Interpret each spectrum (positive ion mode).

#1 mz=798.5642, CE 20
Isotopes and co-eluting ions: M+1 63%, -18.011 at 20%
strong (>30%): 184.073 [C5H15NO4P+]
medium (5-30%): 780.553 [C44H79NO8P+ (loss of H2O)]
weak (<5%): 185.077 781.556 798.561 [precursor]
Call: Lipid PC 36:4;O (C44H80NO9P, [M+H]+); chains and positions are not fixed. (p = 0.94). RT 14.4 min.

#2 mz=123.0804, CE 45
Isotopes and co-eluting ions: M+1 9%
strong (>30%): 43.018 [C2H3O+ (loss of C6H8)] 55.054 [C4H7+ (loss of C4H4O)] 67.054 [C5H7+ (loss of C3H4O)] 79.054 [C6H7+ (loss of C2H4O)] 80.057 123.080 [precursor]
medium (5-30%): 41.038 [C3H5+ (loss of C5H6O)] 53.038 [C4H5+ (loss of C4H6O)] 77.038 [C6H5+ (loss of C2H6O)] 81.070 [C6H9+ (loss of C2H2O)] 82.073 93.070 [C7H9+ (loss of CH2O)] 95.049 [C6H7O+ (loss of C2H4)] 95.085 [C7H11+ (loss of CO)] 105.070 [C8H9+ (loss of H2O)] 107.068 108.057 [C7H8O+•] 108.076
Call: The ion is C8H11O+. (p = 1.00). RT 14.4 min.

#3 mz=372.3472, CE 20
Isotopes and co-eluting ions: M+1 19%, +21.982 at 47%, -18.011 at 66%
strong (>30%): 57.070 [C4H9+] 69.070 [C5H9+] 83.085 [C6H11+] 95.085 [C7H11+] 97.065 [C6H9O+] 97.101 [C7H13+] 109.101 [C8H13+] 111.117 [C8H15+] 113.059 [C6H9O2+] 123.080 [C8H11O+] 123.117 [C9H15+] 125.132 [C9H17+] 151.148 [C11H19+] 169.086 319.299 [C22H39O+ (loss of 2 H2O + NH3)] 336.326 [C22H42NO+ (loss of 2 H2O)] 337.273 354.336 [C22H44NO2+ (loss of H2O)]
Call: Best ion formula, uncertain: C22H46NO3+. (p = 0.70). RT 14.4 min.

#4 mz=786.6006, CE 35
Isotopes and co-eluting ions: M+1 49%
strong (>30%): 184.073 [C5H15NO4P+]
medium (5-30%): 86.096 [C5H12N+]
weak (<5%): 125.000 185.076
Call: The ion is C44H85NO8P+. Likely class: Glycerophospholipids. (p = 1.00). RT 14.4 min.

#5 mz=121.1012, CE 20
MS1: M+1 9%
strong (>30%): 93.070 [C7H9+ (loss of C2H4)] 105.070 [C8H9+ (loss of CH4)] 121.101 [precursor]
medium (5-30%): 79.054 [C6H7+ (loss of C3H6)] 91.054 [C7H7+ (loss of C2H6)] 119.085
weak (<5%): 84.952 113.944
Call: The ion is C9H13+. (p = 1.00). RT 14.4 min.

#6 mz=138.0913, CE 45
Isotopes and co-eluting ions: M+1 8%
strong (>30%): 121.088 [C8H11N+•]
medium (5-30%): 79.054 [C6H7+ (loss of C2H5NO)] 95.073 106.065 [C7H8N+ (loss of CH4O)] 120.081 [C8H10N+ (loss of H2O)] 138.091 [precursor]
weak (<5%): 41.038 42.034 43.018 67.054 80.049 80.062 91.054 93.070 94.065 [C6H8N+ (loss of C2H4O)] 95.049 96.080 110.096
Call: The ion is C8H12NO+. (p = 1.00). RT 14.4 min.
Chance of each structure: 2,4,6-Trimethylpyridine 1-oxide, Cc1cc(C)[n+]([O-])c(C)c1 as [M+H]+: 0.17 | 1-hydroxy-2,3,6-trimethylpyridin-1-ium, Cc1ccc(C)[n+](O)c1C as [M]+: 0.06 | something else: 0.77

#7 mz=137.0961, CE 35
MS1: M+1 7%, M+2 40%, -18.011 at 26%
strong (>30%): 43.018 [C2H3O+ (loss of C7H10)] 67.054 [C5H7+ (loss of C4H6O)] 81.070 [C6H9+ (loss of C3H4O)] 95.085 [C7H11+ (loss of C2H2O)] 137.096 [precursor]
medium (5-30%): 41.038 [C3H5+ (loss of C6H8O)] 43.054 [C3H7+ (loss of C6H6O)] 55.054 [C4H7+ (loss of C5H6O)] 69.070 [C5H9+ (loss of C4H4O)] 79.054 [C6H7+ (loss of C3H6O)] 91.054 [C7H7+ (loss of C2H6O)] 93.070 [C7H9+ (loss of C2H4O)] 95.049 [C6H7O+ (loss of C3H6)] 107.049 [C7H7O+ (loss of C2H6)] 109.065 [C7H9O+ (loss of C2H4)] 109.101 [C8H13+ (loss of CO)] 122.072 [C8H10O+•]
weak (<5%): 57.070 [C4H9+ (loss of C5H4O)]
Call: The ion is C9H13O+. (p = 1.00). RT 14.4 min.

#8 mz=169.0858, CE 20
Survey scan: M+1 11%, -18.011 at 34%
strong (>30%): 43.018 [C2H3O+] 81.070 [C6H9+ (loss of C3H4O3)] 109.065 [C7H9O+ (loss of C2H4O2)] 123.080 [C8H11O+ (loss of CH2O2)]
medium (5-30%): 95.085 [C7H11+ (loss of C2H2O3)] 111.044 [C6H7O2+ (loss of C3H6O)] 127.075 [C7H11O2+ (loss of C2H2O)] 169.086 [precursor]
weak (<5%): 79.054 95.049 99.080 107.085 109.101 111.080 113.059 123.117 141.091 151.075
Call: The ion is C9H13O3+. (p = 1.00). RT 14.4 min.

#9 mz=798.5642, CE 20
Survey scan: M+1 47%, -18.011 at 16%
strong (>30%): 184.073 [C5H15NO4P+]
medium (5-30%): 780.552 [C44H79NO8P+ (loss of H2O)]
weak (<5%): 185.077 781.555 798.562 [precursor]
Call: Lipid PC 36:4;O (C44H80NO9P, [M+H]+); chains and positions are not fixed. (p = 0.94). RT 14.4 min.

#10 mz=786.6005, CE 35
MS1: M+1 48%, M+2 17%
strong (>30%): 184.073 [C5H15NO4P+]
medium (5-30%): 86.096 [C5H12N+] 185.077 186.078
weak (<5%): 104.107 125.000
Call: [M+H]+ of PC 36:2, C44H84NO8P (rule-based lipid annotation). RT 14.4 min.

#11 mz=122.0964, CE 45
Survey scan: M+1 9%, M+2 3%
strong (>30%): 79.054 [C6H7+ (loss of C2H5N)] 122.096 [precursor]
medium (5-30%): 53.038 [C4H5+ (loss of C4H7N)] 81.070 [C6H9+ (loss of C2H3N)] 106.065 [C7H8N+ (loss of CH4)] 107.073 [C7H9N+•]
weak (<5%): 41.038 [C3H5+ (loss of C5H7N)] 42.034 [C2H4N+ (loss of C6H8)] 55.054 65.038 [C5H5+ (loss of C3H7N)] 66.046 77.038 [C6H5+ (loss of C2H7N)] 80.049 82.065 94.065 95.049 105.044 120.081
Call: The ion is C8H12N+. Likely class: Pyridines and derivatives. (p = 1.00). RT 14.4 min.

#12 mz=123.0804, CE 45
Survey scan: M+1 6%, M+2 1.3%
strong (>30%): 43.018 [C2H3O+ (loss of C6H8)] 67.054 [C5H7+ (loss of C3H4O)] 79.054 [C6H7+ (loss of C2H4O)] 80.057 123.080 [precursor]
medium (5-30%): 41.038 [C3H5+ (loss of C5H6O)] 53.038 [C4H5+ (loss of C4H6O)] 55.054 [C4H7+ (loss of C4H4O)] 77.038 [C6H5+ (loss of C2H6O)] 81.070 [C6H9+ (loss of C2H2O)] 82.073 93.070 [C7H9+ (loss of CH2O)] 95.049 [C6H7O+ (loss of C2H4)] 95.085 [C7H11+ (loss of CO)] 107.049 [C7H7O+ (loss of CH4)] 107.068 108.057 [C7H8O+•] 108.076
Call: The ion is C8H11O+. (p = 1.00). RT 14.5 min.

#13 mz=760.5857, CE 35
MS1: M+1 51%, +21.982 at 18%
strong (>30%): 184.073 [C5H15NO4P+]
medium (5-30%): 86.096 [C5H12N+]
weak (<5%): 125.000 185.076
Call: Likely formula C42H82NO8P ([M+H]+, ion C42H83NO8P+). Likely class: Glycerophospholipids. (p = 0.94). RT 14.5 min.

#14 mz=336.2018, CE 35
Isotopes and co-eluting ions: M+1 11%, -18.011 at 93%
strong (>30%): 95.085 [C7H11+] 97.065 [C6H9O+] 101.059 [C5H9O2+] 109.065 [C7H9O+] 115.075 [C6H11O2+] 123.080 [C8H11O+]
medium (5-30%): 55.054 [C4H7+] 59.049 [C3H7O+] 69.070 [C5H9+] 81.070 [C6H9+] 99.044 [C5H7O2+] 107.085 [C8H11+] 109.101 [C8H13+] 111.044 [C6H7O2+] 113.059 [C6H9O2+] 121.101 [C9H13+] 125.060 [C7H9O2+] 169.085 [C9H13O3+]
Call: The ion is C15H30NO7+. (p = 0.98). RT 14.5 min.

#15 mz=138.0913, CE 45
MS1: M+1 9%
strong (>30%): 121.088 [C8H11N+•]
medium (5-30%): 79.054 [C6H7+ (loss of C2H5NO)] 95.073 106.065 [C7H8N+ (loss of CH4O)] 120.081 [C8H10N+ (loss of H2O)] 138.091 [precursor]
weak (<5%): 41.038 42.034 43.018 67.054 80.049 80.062 91.054 93.070 94.065 [C6H8N+ (loss of C2H4O)] 95.049 96.081 110.096
Call: The ion is C8H12NO+. (p = 1.00). RT 14.5 min.

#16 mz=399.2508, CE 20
strong (>30%): 199.073 [C6H16O5P+] 299.162 [C12H28O6P+]
medium (5-30%): 55.054 [C4H7+] 57.070 [C4H9+] 83.085 [C6H11+] 97.065 101.096 [C6H13O+] 113.060 123.041 123.080 143.010 [C2H8O5P+] 184.073 296.295
weak (<5%): 99.044 111.080 137.096 169.086 200.076
Call: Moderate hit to Tri(butoxyethyl)phosphate, CCCCOCCOP(=O)(OCCOCCCC)OCCOCCCC; C18H39O7P as [M+H]+. The formula is firmer than the structure. Class: Organic phosphoric acids and derivatives. RT 14.5 min.

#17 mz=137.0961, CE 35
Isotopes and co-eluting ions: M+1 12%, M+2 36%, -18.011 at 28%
strong (>30%): 43.018 [C2H3O+ (loss of C7H10)] 67.054 [C5H7+ (loss of C4H6O)] 81.070 [C6H9+ (loss of C3H4O)] 95.085 [C7H11+ (loss of C2H2O)] 137.096 [precursor]
medium (5-30%): 41.038 [C3H5+ (loss of C6H8O)] 43.054 [C3H7+ (loss of C6H6O)] 55.054 [C4H7+ (loss of C5H6O)] 57.070 [C4H9+ (loss of C5H4O)] 69.070 [C5H9+ (loss of C4H4O)] 79.054 [C6H7+ (loss of C3H6O)] 91.054 [C7H7+ (loss of C2H6O)] 93.070 [C7H9+ (loss of C2H4O)] 95.049 [C6H7O+ (loss of C3H6)] 109.065 [C7H9O+ (loss of C2H4)] 109.101 [C8H13+ (loss of CO)] 122.072 [C8H10O+•]
weak (<5%): 107.049 [C7H7O+ (loss of C2H6)]
Call: The ion is C9H13O+. (p = 1.00). RT 14.5 min.

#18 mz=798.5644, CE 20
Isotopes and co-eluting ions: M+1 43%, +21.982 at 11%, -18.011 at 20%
strong (>30%): 184.073 [C5H15NO4P+]
medium (5-30%): 780.552 [C44H79NO8P+ (loss of H2O)]
weak (<5%): 185.077 781.556 798.559 [precursor]
Call: Lipid PC 36:4;O (C44H80NO9P, [M+H]+); chains and positions are not fixed. (p = 0.94). RT 14.5 min.

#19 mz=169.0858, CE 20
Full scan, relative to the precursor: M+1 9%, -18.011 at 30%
strong (>30%): 43.018 [C2H3O+] 81.070 [C6H9+ (loss of C3H4O3)] 109.065 [C7H9O+ (loss of C2H4O2)] 123.080 [C8H11O+ (loss of CH2O2)]
medium (5-30%): 95.085 [C7H11+ (loss of C2H2O3)] 111.044 [C6H7O2+ (loss of C3H6O)] 127.075 [C7H11O2+ (loss of C2H2O)] 169.086 [precursor]
weak (<5%): 79.054 [C6H7+ (loss of C3H6O3)] 85.065 95.049 99.080 [C6H11O+ (loss of C3H2O2)] 107.085 109.101 113.059 123.117 141.091 151.075
Call: The ion is C9H13O3+. (p = 1.00). RT 14.5 min.

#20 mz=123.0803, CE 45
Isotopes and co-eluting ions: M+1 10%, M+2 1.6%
strong (>30%): 43.018 [C2H3O+ (loss of C6H8)] 67.054 [C5H7+ (loss of C3H4O)] 79.054 [C6H7+ (loss of C2H4O)] 80.057 123.080 [precursor]
medium (5-30%): 41.038 [C3H5+ (loss of C5H6O)] 53.038 [C4H5+ (loss of C4H6O)] 54.042 55.054 [C4H7+ (loss of C4H4O)] 81.070 [C6H9+ (loss of C2H2O)] 82.073 93.070 [C7H9+ (loss of CH2O)] 95.049 [C6H7O+ (loss of C2H4)] 95.085 [C7H11+ (loss of CO)] 105.070 [C8H9+ (loss of H2O)] 107.068 108.057 [C7H8O+•] 108.076
Call: The ion is C8H11O+. (p = 1.00). RT 14.5 min.

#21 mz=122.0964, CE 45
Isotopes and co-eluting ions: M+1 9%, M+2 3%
strong (>30%): 79.054 [C6H7+ (loss of C2H5N)] 122.096 [precursor]
medium (5-30%): 53.038 [C4H5+ (loss of C4H7N)] 81.070 [C6H9+ (loss of C2H3N)] 106.065 [C7H8N+ (loss of CH4)] 107.073 [C7H9N+•]
weak (<5%): 41.038 [C3H5+ (loss of C5H7N)] 42.034 [C2H4N+ (loss of C6H8)] 55.054 65.038 [C5H5+ (loss of C3H7N)] 66.046 67.054 77.038 [C6H5+ (loss of C2H7N)] 80.049 94.065 95.049 105.044 120.080
Call: Likely formula C8H11N ([M+H]+, ion C8H12N+). Likely class: Pyridines and derivatives. (p = 0.98). RT 14.5 min.
Chance of each structure for C8H11N [M+H]+: 2,4,6-Trimethylpyridine, Cc1cc(C)nc(C)c1: 0.48 | 2,3,6-trimethylpyridine, Cc1ccc(C)c(C)n1: 0.06 | something else: 0.46

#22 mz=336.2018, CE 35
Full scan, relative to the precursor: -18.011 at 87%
strong (>30%): 95.085 [C7H11+] 97.065 [C6H9O+] 99.044 [C5H7O2+] 101.059 [C5H9O2+] 109.065 [C7H9O+] 115.075 [C6H11O2+] 123.080 [C8H11O+]
medium (5-30%): 55.054 [C4H7+] 59.049 [C3H7O+] 69.070 [C5H9+] 81.070 [C6H9+] 107.085 [C8H11+] 109.101 [C8H13+] 111.044 [C6H7O2+] 113.059 [C6H9O2+] 121.101 [C9H13+] 125.059 [C7H9O2+] 137.096 [C9H13O+]
Call: Likely formula C15H26O7 ([M+NH4]+, ion C15H30NO7+). (p = 0.86). RT 14.6 min.

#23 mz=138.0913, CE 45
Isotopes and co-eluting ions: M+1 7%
strong (>30%): 121.088 [C8H11N+•]
medium (5-30%): 79.054 [C6H7+ (loss of C2H5NO)] 95.073 106.065 [C7H8N+ (loss of CH4O)] 120.081 [C8H10N+ (loss of H2O)] 138.091 [precursor]
weak (<5%): 41.038 42.034 43.018 67.054 80.049 80.062 81.057 91.054 93.070 94.065 95.049 96.081
Call: The ion is C8H12NO+. (p = 1.00). RT 14.6 min.
Chance of each structure: 2,4,6-Trimethylpyridine 1-oxide, Cc1cc(C)[n+]([O-])c(C)c1 as [M+H]+: 0.17 | 1-hydroxy-2,3,6-trimethylpyridin-1-ium, Cc1ccc(C)[n+](O)c1C as [M]+: 0.06 | something else: 0.77

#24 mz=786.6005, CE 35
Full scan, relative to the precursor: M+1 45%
strong (>30%): 184.073 [C5H15NO4P+]
weak (<5%): 86.096 [C5H12N+] 125.000 185.076
Call: The ion is C44H85NO8P+. Likely class: Glycerophospholipids. (p = 1.00). RT 14.6 min.

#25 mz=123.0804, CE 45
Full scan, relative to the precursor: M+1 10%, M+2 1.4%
strong (>30%): 43.018 [C2H3O+ (loss of C6H8)] 67.054 [C5H7+ (loss of C3H4O)] 79.054 [C6H7+ (loss of C2H4O)] 80.057 123.080 [precursor]
medium (5-30%): 41.038 [C3H5+ (loss of C5H6O)] 53.038 [C4H5+ (loss of C4H6O)] 54.042 55.054 [C4H7+ (loss of C4H4O)] 81.070 [C6H9+ (loss of C2H2O)] 82.073 93.070 [C7H9+ (loss of CH2O)] 95.049 [C6H7O+ (loss of C2H4)] 95.085 [C7H11+ (loss of CO)] 105.070 [C8H9+ (loss of H2O)] 107.068 108.057 [C7H8O+•] 108.076
Call: The ion is C8H11O+. (p = 1.00). RT 14.6 min.

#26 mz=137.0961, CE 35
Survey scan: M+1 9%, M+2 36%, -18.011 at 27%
strong (>30%): 43.018 [C2H3O+ (loss of C7H10)] 67.054 [C5H7+ (loss of C4H6O)] 81.070 [C6H9+ (loss of C3H4O)] 95.085 [C7H11+ (loss of C2H2O)] 122.072 [C8H10O+•]
medium (5-30%): 41.038 [C3H5+ (loss of C6H8O)] 43.054 [C3H7+ (loss of C6H6O)] 55.054 [C4H7+ (loss of C5H6O)] 69.070 [C5H9+ (loss of C4H4O)] 79.054 [C6H7+ (loss of C3H6O)] 91.054 [C7H7+ (loss of C2H6O)] 93.070 [C7H9+ (loss of C2H4O)] 95.049 [C6H7O+ (loss of C3H6)] 109.065 [C7H9O+ (loss of C2H4)] 109.101 [C8H13+ (loss of CO)] 137.096 [precursor]
weak (<5%): 65.038 119.085 [C9H11+ (loss of H2O)]
Call: The ion is C9H13O+. (p = 1.00). RT 14.6 min.

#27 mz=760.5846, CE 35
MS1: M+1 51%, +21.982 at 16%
strong (>30%): 184.073 [C5H15NO4P+]
weak (<5%): 86.096 [C5H12N+] 125.000 185.076
Call: Likely formula C42H82NO8P ([M+H]+, ion C42H83NO8P+). Likely class: Glycerophospholipids. (p = 0.94). RT 14.6 min.

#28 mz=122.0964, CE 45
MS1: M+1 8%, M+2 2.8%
strong (>30%): 79.054 [C6H7+ (loss of C2H5N)] 122.096 [precursor]
medium (5-30%): 53.038 [C4H5+ (loss of C4H7N)] 81.070 [C6H9+ (loss of C2H3N)] 106.065 [C7H8N+ (loss of CH4)] 107.073 [C7H9N+•]
weak (<5%): 41.038 [C3H5+ (loss of C5H7N)] 42.034 [C2H4N+ (loss of C6H8)] 55.054 65.038 [C5H5+ (loss of C3H7N)] 66.046 67.054 77.038 [C6H5+ (loss of C2H7N)] 82.065 94.065 95.049 105.045 120.081
Call: Likely formula C8H11N ([M+H]+, ion C8H12N+). Likely class: Pyridines and derivatives. (p = 0.98). RT 14.6 min.
Chance of each structure for C8H11N [M+H]+: 2,4,6-Trimethylpyridine, Cc1cc(C)nc(C)c1: 0.48 | 2,3,6-trimethylpyridine, Cc1ccc(C)c(C)n1: 0.06 | something else: 0.46

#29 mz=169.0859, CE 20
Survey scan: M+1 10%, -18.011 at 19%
strong (>30%): 43.018 [C2H3O+] 81.070 [C6H9+ (loss of C3H4O3)] 109.065 [C7H9O+ (loss of C2H4O2)] 123.080 [C8H11O+ (loss of CH2O2)]
medium (5-30%): 95.085 [C7H11+ (loss of C2H2O3)] 111.044 [C6H7O2+ (loss of C3H6O)] 123.117 127.075 [C7H11O2+ (loss of C2H2O)] 169.086 [precursor]
weak (<5%): 79.054 [C6H7+ (loss of C3H6O3)] 93.070 99.080 107.085 109.101 111.080 113.059 141.091 151.075
Call: The ion is C9H13O3+. (p = 1.00). RT 14.6 min.

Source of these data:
Species: Homo sapiens
Acquired on: Thermo Orbitrap Fusion Lumos Tribrid
Health: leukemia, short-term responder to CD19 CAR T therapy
Material: CAR-T cells
Method: reversed-phase positive mode
Treatment: rapamycin (mTOR inhibitor)
Study: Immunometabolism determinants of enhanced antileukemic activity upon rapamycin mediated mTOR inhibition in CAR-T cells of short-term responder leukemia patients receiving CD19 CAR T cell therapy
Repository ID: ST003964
